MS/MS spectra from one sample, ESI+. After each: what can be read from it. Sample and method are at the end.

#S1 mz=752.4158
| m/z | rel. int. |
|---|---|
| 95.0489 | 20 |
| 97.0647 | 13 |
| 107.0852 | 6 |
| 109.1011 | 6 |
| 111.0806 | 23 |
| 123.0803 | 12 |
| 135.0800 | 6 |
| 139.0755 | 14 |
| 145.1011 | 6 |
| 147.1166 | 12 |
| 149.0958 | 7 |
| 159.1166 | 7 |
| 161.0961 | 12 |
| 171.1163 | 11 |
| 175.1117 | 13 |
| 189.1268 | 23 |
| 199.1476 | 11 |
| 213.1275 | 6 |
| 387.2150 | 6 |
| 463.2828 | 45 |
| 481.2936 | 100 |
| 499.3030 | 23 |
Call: Ion C39H62NO13+, likely [M+NH4]+ of C39H58O13; structure open. Likely class: Steroids and steroid derivatives. Observed at 3.7 min.
Assigned peaks: 95.0489 C6H7O+; 97.0647 C6H9O+; 107.0852 C8H11+; 109.1011 C8H13+; 111.0806 C7H11O+; 123.0803 C8H11O+; 135.0800 C9H11O+; 139.0755 C8H11O2+; 145.1011 C11H13+; 147.1166 C11H15+; 149.0958 C10H13O+; 159.1166 C12H15+; 161.0961 C11H13O+; 171.1163 C13H15+; 175.1117 C12H15O+; 189.1268 C13H17O+; 199.1476 C15H19+; 213.1275 C15H17O+; 387.2150 C23H31O5+; 481.2936 C30H41O5+; 499.3030 C30H43O6+

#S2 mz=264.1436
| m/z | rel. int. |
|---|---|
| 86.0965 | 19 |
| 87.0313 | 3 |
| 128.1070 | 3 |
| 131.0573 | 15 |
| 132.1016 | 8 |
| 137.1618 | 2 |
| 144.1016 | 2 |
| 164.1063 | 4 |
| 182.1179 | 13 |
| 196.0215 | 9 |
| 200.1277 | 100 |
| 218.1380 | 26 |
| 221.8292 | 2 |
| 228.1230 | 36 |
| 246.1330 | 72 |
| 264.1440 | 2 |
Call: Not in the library, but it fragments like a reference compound (CC(C)(C)C(N)C(=O)OCC(=O)C(O)C(O)C(O)CO) offset by -30.0106 = -CH2O. That gives C11H21NO6 ([M+H]+). The formula is firmer than the structure. Observed at 0.5 min.
Assigned peaks: 86.0965 C5H12N+; 128.1070 C7H14NO+; 132.1016 C6H14NO2+; 144.1016 C7H14NO2+; 164.1063 C10H14NO+; 182.1179 C10H16NO2+ (CH6O4 lost); 200.1277 C10H18NO3+ (CH2O2 + H2O lost); 218.1380 C10H20NO4+ (CH2O2 lost); 228.1230 C11H18NO4+ (2 H2O lost); 246.1330 C11H20NO5+ (H2O lost); 264.1440 precursor

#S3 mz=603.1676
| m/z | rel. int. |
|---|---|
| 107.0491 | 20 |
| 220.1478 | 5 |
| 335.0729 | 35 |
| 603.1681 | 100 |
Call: Ion formula C27H32NaO14+; adduct and structure open. Observed at 1.5 min.
Assigned peaks: 107.0491 C7H7O+; 335.0729 C14H16NaO8+; 603.1681 precursor

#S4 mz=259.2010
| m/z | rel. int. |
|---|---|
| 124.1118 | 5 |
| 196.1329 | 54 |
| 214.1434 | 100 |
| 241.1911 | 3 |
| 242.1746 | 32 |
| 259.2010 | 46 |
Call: Ion formula C13H27N2O3+; adduct and structure open. Observed at 1.9 min.
Assigned peaks: 124.1118 C8H14N+; 196.1329 C11H18NO2+ (C2H9NO lost); 214.1434 C11H20NO3+ (C2H7N lost); 242.1746 C13H24NO3+ (NH3 lost); 259.2010 precursor

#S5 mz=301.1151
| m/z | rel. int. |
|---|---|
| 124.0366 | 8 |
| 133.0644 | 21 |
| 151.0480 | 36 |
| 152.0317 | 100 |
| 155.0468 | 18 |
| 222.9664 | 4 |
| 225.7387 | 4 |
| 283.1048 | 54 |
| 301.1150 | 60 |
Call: Ion C14H18N2NaO4+, likely [M+Na]+ of C14H18N2O4; structure open. Likely class: Carboxylic acids and derivatives. Observed at 1.4 min.
Assigned peaks: 124.0366 C4H7NNaO2+; 133.0644 C9H9O+; 151.0480 C5H8N2NaO2+; 152.0317 C5H7NNaO3+; 155.0468 C9H8NaO+; 283.1048 C14H16N2NaO3+ (H2O lost); 301.1150 precursor
Candidates for C14H18N2O4 [M+Na]+, with the chance of each: NC(=O)CCC(NCC=Cc1ccc(O)cc1)C(=O)O (in silico): 9%; NC(CCC(=O)NC1c2ccccc2CC1O)C(=O)O (in silico): 4%; not listed: 87%

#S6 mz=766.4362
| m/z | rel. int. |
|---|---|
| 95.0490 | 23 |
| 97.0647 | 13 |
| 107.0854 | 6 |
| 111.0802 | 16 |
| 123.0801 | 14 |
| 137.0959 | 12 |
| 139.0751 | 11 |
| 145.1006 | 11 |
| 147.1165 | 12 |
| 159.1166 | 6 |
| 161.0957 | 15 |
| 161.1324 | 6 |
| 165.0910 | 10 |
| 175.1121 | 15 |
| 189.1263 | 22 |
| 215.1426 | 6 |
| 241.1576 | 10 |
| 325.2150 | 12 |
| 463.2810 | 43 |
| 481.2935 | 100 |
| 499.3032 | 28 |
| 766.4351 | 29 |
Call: Ion C40H64NO13+, likely [M+NH4]+ of C40H60O13; structure open. Likely class: Steroids and steroid derivatives. Observed at 3.7 min.
Assigned peaks: 95.0490 C6H7O+; 97.0647 C6H9O+; 107.0854 C8H11+; 111.0802 C7H11O+; 123.0801 C8H11O+; 137.0959 C9H13O+; 139.0751 C8H11O2+; 145.1006 C11H13+; 147.1165 C11H15+; 159.1166 C12H15+; 161.0957 C11H13O+; 161.1324 C12H17+; 165.0910 C10H13O2+; 175.1121 C12H15O+; 189.1263 C13H17O+; 215.1426 C15H19O+; 241.1576 C17H21O+; 325.2150 C22H29O2+; 481.2935 C30H41O5+; 499.3032 C30H43O6+; 766.4351 precursor

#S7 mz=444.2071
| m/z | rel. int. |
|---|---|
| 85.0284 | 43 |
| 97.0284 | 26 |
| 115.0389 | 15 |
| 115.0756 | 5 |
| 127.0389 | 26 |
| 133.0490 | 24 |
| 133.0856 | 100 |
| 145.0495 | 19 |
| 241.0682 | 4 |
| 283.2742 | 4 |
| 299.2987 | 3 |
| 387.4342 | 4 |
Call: Ion C17H34NO12+, likely [M+NH4]+ of C17H30O12; structure open. Likely class: Fatty Acyls. Observed at 1.7 min.
Assigned peaks: 85.0284 C4H5O2+; 97.0284 C5H5O2+; 115.0389 C5H7O3+; 115.0756 C6H11O2+; 127.0389 C6H7O3+; 133.0490 C5H9O4+; 133.0856 C6H13O3+; 145.0495 C6H9O4+

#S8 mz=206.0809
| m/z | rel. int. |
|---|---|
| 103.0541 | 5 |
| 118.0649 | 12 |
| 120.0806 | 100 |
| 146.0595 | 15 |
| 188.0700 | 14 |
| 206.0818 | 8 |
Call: Ion formula C11H12NO3+; adduct and structure open. May be an in-source fragment. Observed at 2.2 min.
Assigned peaks: 103.0541 C8H7+; 118.0649 C8H8N+ (C3H4O3 lost); 120.0806 C8H10N+ (C3H2O3 lost); 146.0595 C9H8NO+ (C2H4O2 lost); 188.0700 C11H10NO2+ (H2O lost); 206.0818 precursor

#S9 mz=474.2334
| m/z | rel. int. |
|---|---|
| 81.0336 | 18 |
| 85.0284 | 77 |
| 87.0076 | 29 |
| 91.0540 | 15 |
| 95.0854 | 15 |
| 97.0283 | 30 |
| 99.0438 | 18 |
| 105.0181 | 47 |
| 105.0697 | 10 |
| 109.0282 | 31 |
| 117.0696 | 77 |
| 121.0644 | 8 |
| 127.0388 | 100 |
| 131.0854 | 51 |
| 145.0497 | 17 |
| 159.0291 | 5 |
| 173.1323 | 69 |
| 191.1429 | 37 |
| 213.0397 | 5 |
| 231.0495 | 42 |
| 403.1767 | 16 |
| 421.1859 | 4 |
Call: Ion C22H36NO10+, likely [M+NH4]+ of C22H32O10; structure open. Likely class: Fatty Acyls. Observed at 3.5 min.
Assigned peaks: 81.0336 C5H5O+; 85.0284 C4H5O2+; 87.0076 C3H3O3+; 91.0540 C7H7+; 95.0854 C7H11+; 97.0283 C5H5O2+; 99.0438 C5H7O2+; 105.0181 C3H5O4+; 105.0697 C8H9+; 109.0282 C6H5O2+; 117.0696 C9H9+; 121.0644 C8H9O+; 127.0388 C6H7O3+; 131.0854 C10H11+; 145.0497 C6H9O4+; 159.0291 C6H7O5+; 173.1323 C13H17+; 191.1429 C13H19O+; 213.0397 C9H9O6+; 231.0495 C9H11O7+

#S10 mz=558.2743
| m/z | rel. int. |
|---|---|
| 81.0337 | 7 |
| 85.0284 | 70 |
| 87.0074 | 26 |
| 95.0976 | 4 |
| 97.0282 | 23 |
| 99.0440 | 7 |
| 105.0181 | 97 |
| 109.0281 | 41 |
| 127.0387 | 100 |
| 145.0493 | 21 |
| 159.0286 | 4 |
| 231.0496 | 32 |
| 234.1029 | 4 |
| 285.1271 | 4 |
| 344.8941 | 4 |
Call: Ion C23H44NO14+, likely [M+NH4]+ of C23H40O14; structure open. Observed at 3.2 min.
Assigned peaks: 81.0337 C5H5O+; 85.0284 C4H5O2+; 87.0074 C3H3O3+; 97.0282 C5H5O2+; 99.0440 C5H7O2+; 105.0181 C3H5O4+; 109.0281 C6H5O2+; 127.0387 C6H7O3+; 145.0493 C6H9O4+; 231.0496 C9H11O7+

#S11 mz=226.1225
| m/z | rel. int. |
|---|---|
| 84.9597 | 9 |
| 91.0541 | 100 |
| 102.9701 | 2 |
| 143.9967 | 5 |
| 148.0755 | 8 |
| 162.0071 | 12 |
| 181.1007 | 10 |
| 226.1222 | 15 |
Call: Ion formula C15H16NO+; adduct and structure open. Observed at 4.4 min.
Assigned peaks: 91.0541 C7H7+; 148.0755 C9H10NO+ (C6H6 lost); 181.1007 C14H13+ (CH3NO lost); 226.1222 precursor

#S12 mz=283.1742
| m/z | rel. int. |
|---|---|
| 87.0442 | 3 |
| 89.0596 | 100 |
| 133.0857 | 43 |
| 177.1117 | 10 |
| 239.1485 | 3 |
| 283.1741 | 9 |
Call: [M+H]+, C12H26O7, OCCOCCOCCOCCOCCOCCO, Hexaethylene glycol [level 2]. Observed at 1.6 min.
Assigned peaks: 87.0442 C4H7O2+; 89.0596 C4H9O2+; 133.0857 C6H13O3+; 177.1117 C8H17O4+; 239.1485 C10H23O6+ (C2H4O lost); 283.1741 precursor

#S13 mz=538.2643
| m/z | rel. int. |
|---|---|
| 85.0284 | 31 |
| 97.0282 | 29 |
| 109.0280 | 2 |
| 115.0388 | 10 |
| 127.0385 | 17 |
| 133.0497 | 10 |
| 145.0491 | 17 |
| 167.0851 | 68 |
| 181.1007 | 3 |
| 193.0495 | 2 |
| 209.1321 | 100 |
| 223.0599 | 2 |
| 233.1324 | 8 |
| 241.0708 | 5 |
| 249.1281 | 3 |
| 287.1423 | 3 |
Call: Ion C27H40NO10+, likely [M+NH4]+ of C27H36O10; structure open. Observed at 3.6 min.
Assigned peaks: 85.0284 C4H5O2+; 97.0282 C5H5O2+; 115.0388 C5H7O3+; 127.0385 C6H7O3+; 133.0497 C5H9O4+; 145.0491 C6H9O4+; 167.0851 C13H11+; 209.1321 C16H17+; 233.1324 C18H17+; 241.0708 C11H13O6+

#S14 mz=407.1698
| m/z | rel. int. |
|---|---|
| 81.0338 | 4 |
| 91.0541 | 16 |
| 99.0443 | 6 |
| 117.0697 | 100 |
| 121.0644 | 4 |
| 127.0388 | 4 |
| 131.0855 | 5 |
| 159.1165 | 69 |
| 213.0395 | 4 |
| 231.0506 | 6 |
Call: Tentative composition C21H27O8+. Observed at 3.3 min.
Assigned peaks: 81.0338 C5H5O+; 91.0541 C7H7+; 99.0443 C5H7O2+; 117.0697 C9H9+; 121.0644 C8H9O+; 127.0388 C6H7O3+; 131.0855 C10H11+; 159.1165 C12H15+; 213.0395 C9H9O6+; 231.0506 C9H11O7+

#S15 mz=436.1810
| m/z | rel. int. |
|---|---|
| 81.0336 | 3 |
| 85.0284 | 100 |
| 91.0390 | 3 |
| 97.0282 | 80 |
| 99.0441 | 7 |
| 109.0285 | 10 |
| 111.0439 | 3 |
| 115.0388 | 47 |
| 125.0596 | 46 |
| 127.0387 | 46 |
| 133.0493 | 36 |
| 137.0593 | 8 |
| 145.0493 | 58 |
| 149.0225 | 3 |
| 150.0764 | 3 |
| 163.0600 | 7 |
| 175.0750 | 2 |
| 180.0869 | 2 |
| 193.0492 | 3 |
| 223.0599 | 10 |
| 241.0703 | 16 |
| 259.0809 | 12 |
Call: Ion C18H30NO11+, likely [M+NH4]+ of C18H26O11; structure open. Observed at 1.8 min.
Assigned peaks: 85.0284 C4H5O2+; 97.0282 C5H5O2+; 99.0441 C5H7O2+; 109.0285 C6H5O2+; 115.0388 C5H7O3+; 125.0596 C7H9O2+; 127.0387 C6H7O3+; 133.0493 C5H9O4+; 137.0593 C8H9O2+; 145.0493 C6H9O4+; 163.0600 C6H11O5+; 223.0599 C11H11O5+; 241.0703 C11H13O6+; 259.0809 C11H15O7+

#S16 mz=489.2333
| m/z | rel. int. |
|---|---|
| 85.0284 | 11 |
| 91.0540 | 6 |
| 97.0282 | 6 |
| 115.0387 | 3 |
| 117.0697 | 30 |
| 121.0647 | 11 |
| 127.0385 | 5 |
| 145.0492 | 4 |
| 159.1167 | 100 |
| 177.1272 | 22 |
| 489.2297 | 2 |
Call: Ion formula C23H37O11+; adduct and structure open. Observed at 2.9 min.
Assigned peaks: 85.0284 C4H5O2+; 91.0540 C7H7+; 97.0282 C5H5O2+; 117.0697 C9H9+; 121.0647 C8H9O+; 127.0385 C6H7O3+; 159.1167 C12H15+; 177.1272 C12H17O+; 489.2297 precursor

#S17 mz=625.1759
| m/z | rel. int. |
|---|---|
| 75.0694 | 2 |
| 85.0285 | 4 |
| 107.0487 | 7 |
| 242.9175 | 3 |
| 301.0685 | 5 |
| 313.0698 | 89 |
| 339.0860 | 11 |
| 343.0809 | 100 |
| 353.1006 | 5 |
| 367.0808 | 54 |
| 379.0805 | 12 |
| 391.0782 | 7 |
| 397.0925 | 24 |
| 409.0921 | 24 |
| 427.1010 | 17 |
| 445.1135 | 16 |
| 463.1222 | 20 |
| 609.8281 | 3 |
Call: Ion formula C28H33O16+; adduct and structure open. Likely class: Flavonoids. Observed at 2.4 min.
Assigned peaks: 107.0487 C7H7O+; 313.0698 C17H13O6+; 339.0860 C19H15O6+; 343.0809 C18H15O7+; 353.1006 C20H17O6+; 367.0808 C20H15O7+; 397.0925 C21H17O8+; 427.1010 C22H19O9+; 445.1135 C22H21O10+; 463.1222 C22H23O11+

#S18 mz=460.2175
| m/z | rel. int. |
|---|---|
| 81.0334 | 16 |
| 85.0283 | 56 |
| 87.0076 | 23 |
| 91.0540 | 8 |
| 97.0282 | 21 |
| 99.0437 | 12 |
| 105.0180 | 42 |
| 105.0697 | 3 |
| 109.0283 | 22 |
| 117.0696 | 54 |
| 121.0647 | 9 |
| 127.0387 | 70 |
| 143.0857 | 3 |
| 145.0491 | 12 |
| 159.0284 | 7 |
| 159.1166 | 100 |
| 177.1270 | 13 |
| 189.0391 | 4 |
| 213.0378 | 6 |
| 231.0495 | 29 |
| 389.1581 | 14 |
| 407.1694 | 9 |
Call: Ion C21H34NO10+, likely [M+NH4]+ of C21H30O10; structure open. Observed at 3.3 min.
Assigned peaks: 81.0334 C5H5O+; 85.0283 C4H5O2+; 87.0076 C3H3O3+; 91.0540 C7H7+; 97.0282 C5H5O2+; 99.0437 C5H7O2+; 105.0180 C3H5O4+; 109.0283 C6H5O2+; 117.0696 C9H9+; 121.0647 C8H9O+; 127.0387 C6H7O3+; 145.0491 C6H9O4+; 159.0284 C6H7O5+; 159.1166 C12H15+; 177.1270 C12H17O+; 189.0391 C7H9O6+; 231.0495 C9H11O7+; 389.1581 C21H25O7+ (H9NO3 lost); 407.1694 C21H27O8+ (2 H2O + NH3 lost)

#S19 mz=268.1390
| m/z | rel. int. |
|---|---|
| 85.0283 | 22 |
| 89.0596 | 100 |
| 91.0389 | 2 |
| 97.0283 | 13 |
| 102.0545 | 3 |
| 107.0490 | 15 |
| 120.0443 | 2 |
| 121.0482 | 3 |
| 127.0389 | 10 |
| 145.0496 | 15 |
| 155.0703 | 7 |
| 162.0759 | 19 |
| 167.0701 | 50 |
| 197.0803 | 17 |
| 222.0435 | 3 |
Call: Ion C10H22NO7+, likely [M+NH4]+ of C10H18O7; structure open. Observed at 0.5 min.
Assigned peaks: 85.0283 C4H5O2+; 89.0596 C4H9O2+; 97.0283 C5H5O2+; 107.0490 C7H7O+; 127.0389 C6H7O3+; 145.0496 C6H9O4+; 155.0703 C8H11O3+; 162.0759 C6H12NO4+; 167.0701 C9H11O3+; 197.0803 C10H13O4+ (H9NO3 lost)
Candidates for C10H18O7 [M+NH4]+, with the chance of each: CC(=O)CCOC1OC(CO)C(O)C(O)C1O (in silico): 5%; 3,4-epoxybutyl-alpha-glucopyranoside, OCC1OC(OCCC2CO2)C(O)C(O)C1O: 4%; CC(=O)C(C)OC1OC(CO)C(O)C(O)C1O (in silico): 3%; not listed: 88%

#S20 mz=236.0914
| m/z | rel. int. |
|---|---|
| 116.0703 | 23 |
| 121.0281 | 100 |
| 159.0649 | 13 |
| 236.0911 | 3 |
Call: Ion C12H14NO4+, likely [M+H]+ of C12H13NO4; structure open. Observed at 2.0 min.
Assigned peaks: 116.0703 C5H10NO2+; 121.0281 C7H5O2+; 159.0649 C7H11O4+ (C5H3N lost); 236.0911 precursor

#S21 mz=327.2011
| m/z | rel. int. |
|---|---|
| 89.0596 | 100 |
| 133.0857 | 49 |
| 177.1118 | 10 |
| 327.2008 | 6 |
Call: C14H30O8, seen as [M+H]+; assigned to heptaethylene glycol, OCCOCCOCCOCCOCCOCCOCCO. Likely class: Organooxygen compounds. Observed at 1.8 min.
Assigned peaks: 89.0596 C4H9O2+; 133.0857 C6H13O3+; 177.1118 C8H17O4+; 327.2008 precursor
Candidates for C14H30O8 [M+H]+, with the chance of each: heptaethylene glycol, OCCOCCOCCOCCOCCOCCOCCO: 97%; not listed: 3%

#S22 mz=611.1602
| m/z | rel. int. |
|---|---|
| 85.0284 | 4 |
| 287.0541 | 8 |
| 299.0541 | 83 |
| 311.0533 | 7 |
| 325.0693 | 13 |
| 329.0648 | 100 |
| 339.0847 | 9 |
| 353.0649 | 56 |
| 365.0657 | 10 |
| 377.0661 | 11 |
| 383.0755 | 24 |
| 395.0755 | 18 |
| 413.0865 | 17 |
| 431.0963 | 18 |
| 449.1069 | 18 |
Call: Ion formula C27H31O16+; adduct and structure open. Likely class: Flavonoids. Observed at 2.2 min.
Assigned peaks: 85.0284 C4H5O2+; 287.0541 C15H11O6+; 299.0541 C16H11O6+; 311.0533 C17H11O6+; 325.0693 C18H13O6+; 329.0648 C17H13O7+; 339.0847 C19H15O6+; 353.0649 C19H13O7+; 383.0755 C20H15O8+; 413.0865 C21H17O9+; 431.0963 C21H19O10+; 449.1069 C21H21O11+

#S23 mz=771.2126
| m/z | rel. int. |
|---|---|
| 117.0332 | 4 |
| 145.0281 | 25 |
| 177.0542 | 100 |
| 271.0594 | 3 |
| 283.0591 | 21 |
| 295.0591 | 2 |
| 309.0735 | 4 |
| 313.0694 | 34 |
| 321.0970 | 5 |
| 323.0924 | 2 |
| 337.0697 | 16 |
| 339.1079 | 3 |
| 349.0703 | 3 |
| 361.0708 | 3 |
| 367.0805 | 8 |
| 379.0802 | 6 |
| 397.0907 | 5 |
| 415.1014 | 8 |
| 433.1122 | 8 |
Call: Ion formula C37H39O18+; adduct and structure open. Likely class: Flavonoids. Observed at 2.6 min.
Assigned peaks: 145.0281 C9H5O2+; 177.0542 C10H9O3+; 283.0591 C16H11O5+; 313.0694 C17H13O6+; 321.0970 C16H17O7+; 337.0697 C19H13O6+; 367.0805 C20H15O7+; 379.0802 C21H15O7+; 397.0907 C21H17O8+; 415.1014 C21H19O9+; 433.1122 C21H21O10+

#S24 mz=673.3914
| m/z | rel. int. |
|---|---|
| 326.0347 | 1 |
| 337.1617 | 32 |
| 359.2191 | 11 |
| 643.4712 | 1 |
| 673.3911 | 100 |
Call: Ion formula C36H58NaO10+; adduct and structure open. Observed at 3.0 min.
Assigned peaks: 337.1617 C16H26NaO6+; 359.2191 C20H32NaO4+; 673.3911 precursor

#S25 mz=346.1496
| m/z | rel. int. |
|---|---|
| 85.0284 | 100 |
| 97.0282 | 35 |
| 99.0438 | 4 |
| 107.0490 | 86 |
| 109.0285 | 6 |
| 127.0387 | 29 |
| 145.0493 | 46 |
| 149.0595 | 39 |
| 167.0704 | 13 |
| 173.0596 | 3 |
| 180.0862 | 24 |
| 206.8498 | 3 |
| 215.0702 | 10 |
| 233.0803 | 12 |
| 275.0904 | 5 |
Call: Ion formula C15H24NO8+; adduct and structure open. Likely class: Organooxygen compounds. Observed at 1.5 min.
Assigned peaks: 85.0284 C4H5O2+; 97.0282 C5H5O2+; 99.0438 C5H7O2+; 107.0490 C7H7O+; 109.0285 C6H5O2+; 127.0387 C6H7O3+; 145.0493 C6H9O4+; 149.0595 C9H9O2+; 167.0704 C9H11O3+; 180.0862 C6H14NO5+; 215.0702 C13H11O3+; 233.0803 C13H13O4+; 275.0904 C15H15O5+ (H9NO3 lost)

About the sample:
Sample origin: Cucumis melo
Acquired on: Q Exactive
This injection: genotype: pps mutant; time: 5 days; material: root, start section; treatment: Bacillus velezensis FZB42
Project: bacterized roots
MassIVE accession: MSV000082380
